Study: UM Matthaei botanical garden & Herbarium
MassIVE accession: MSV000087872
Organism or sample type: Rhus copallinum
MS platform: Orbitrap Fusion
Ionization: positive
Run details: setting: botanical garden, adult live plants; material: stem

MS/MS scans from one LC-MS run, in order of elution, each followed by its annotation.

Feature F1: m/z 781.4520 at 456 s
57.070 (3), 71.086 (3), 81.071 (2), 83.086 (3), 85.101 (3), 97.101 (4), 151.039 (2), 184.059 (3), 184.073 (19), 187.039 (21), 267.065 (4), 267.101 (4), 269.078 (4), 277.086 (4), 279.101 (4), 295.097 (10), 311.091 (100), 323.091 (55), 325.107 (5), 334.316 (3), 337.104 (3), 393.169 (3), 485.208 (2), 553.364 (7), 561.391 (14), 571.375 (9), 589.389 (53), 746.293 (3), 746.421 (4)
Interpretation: No annotation.

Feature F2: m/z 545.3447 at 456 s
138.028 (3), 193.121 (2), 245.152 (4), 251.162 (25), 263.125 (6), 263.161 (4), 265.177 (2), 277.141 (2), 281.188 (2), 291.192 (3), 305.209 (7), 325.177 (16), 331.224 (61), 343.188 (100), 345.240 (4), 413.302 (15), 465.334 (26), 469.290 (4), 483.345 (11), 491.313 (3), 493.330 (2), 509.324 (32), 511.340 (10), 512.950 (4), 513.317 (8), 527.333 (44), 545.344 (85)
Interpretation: Ion C30H50NaO7+, likely [M+Na]+ of C30H50O7; structure open. Confidence 0.99.
Peak assignments: 245.152: C14H22NaO2+; 251.162: C13H24NaO3+; 263.125: C13H20NaO4+; 263.161: C14H24NaO3+; 305.209: C17H30NaO3+; 325.177: C19H26NaO3+; 331.224: C19H32NaO3+; 343.188: C19H28NaO4+; 413.302: C25H42NaO3+; 465.334: C29H46NaO3+ (loss of CH4O4); 483.345: C29H48NaO4+ (loss of CH2O3); 513.317: C29H46NaO6+ (loss of CH4O); 527.333: C30H48NaO6+ (loss of H2O); 545.344: C30H50NaO7+ precursor

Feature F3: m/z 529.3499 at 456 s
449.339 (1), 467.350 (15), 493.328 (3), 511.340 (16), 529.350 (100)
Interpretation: Ion C30H50NaO6+, likely [M+Na]+ of C30H50O6; structure open. Confidence 0.99.
Peak assignments: 449.339: C29H46NaO2+ (loss of CH4O4); 467.350: C29H48NaO3+ (loss of CH2O3); 511.340: C30H48NaO5+ (loss of H2O); 529.350: C30H50NaO6+ precursor

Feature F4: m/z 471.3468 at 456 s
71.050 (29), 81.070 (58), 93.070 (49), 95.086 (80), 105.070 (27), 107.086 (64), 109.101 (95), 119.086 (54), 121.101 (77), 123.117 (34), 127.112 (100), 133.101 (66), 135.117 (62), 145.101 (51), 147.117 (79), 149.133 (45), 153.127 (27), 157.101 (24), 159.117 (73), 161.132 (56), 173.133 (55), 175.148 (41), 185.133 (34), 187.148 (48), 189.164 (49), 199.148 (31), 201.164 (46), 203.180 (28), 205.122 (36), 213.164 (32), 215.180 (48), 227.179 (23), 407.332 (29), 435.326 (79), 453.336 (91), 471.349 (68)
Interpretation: The ion is C30H47O4+. Confidence 1.00.
Peak assignments: 71.050: C4H7O+; 81.070: C6H9+; 93.070: C7H9+; 95.086: C7H11+; 105.070: C8H9+; 107.086: C8H11+; 109.101: C8H13+; 119.086: C9H11+; 121.101: C9H13+; 123.117: C9H15+; 127.112: C8H15O+; 133.101: C10H13+; 135.117: C10H15+; 145.101: C11H13+; 147.117: C11H15+; 149.133: C11H17+; 153.127: C10H17O+; 157.101: C12H13+; 159.117: C12H15+; 161.132: C12H17+; 173.133: C13H17+; 175.148: C13H19+; 185.133: C14H17+; 187.148: C14H19+; 189.164: C14H21+; 199.148: C15H19+; 201.164: C15H21+; 203.180: C15H23+; 205.122: C13H17O2+; 213.164: C16H21+; 215.180: C16H23+; 227.179: C17H23+; 407.332: C29H43O+ (loss of CH2O2 + H2O); 435.326: C30H43O2+ (loss of 2 H2O); 453.336: C30H45O3+ (loss of H2O); 471.349: C30H47O4+ precursor

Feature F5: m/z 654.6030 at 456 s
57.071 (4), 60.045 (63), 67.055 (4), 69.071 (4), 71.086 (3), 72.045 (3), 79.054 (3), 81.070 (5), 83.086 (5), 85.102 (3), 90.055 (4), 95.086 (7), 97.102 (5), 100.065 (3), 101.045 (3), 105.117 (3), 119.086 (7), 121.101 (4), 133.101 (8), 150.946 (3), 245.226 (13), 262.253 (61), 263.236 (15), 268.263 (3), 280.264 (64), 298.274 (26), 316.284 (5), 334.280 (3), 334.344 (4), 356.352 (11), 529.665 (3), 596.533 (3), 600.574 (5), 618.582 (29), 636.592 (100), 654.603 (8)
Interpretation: Ion C40H80NO5+, likely [M+H]+ of C40H79NO5; structure open. Likely class: Sphingolipids. Confidence 0.99.
Peak assignments: 60.045: C2H6NO+; 69.071: C5H9+; 81.070: C6H9+; 83.086: C6H11+; 95.086: C7H11+; 97.102: C7H13+; 119.086: C9H11+; 121.101: C9H13+; 133.101: C10H13+; 245.226: C18H29+; 262.253: C18H32N+; 263.236: C18H31O+; 280.264: C18H34NO+; 298.274: C18H36NO2+; 316.284: C18H38NO3+; 356.352: C22H46NO2+; 600.574: C40H74NO2+ (loss of 3 H2O); 618.582: C40H76NO3+ (loss of 2 H2O); 636.592: C40H78NO4+ (loss of H2O); 654.603: C40H80NO5+ precursor
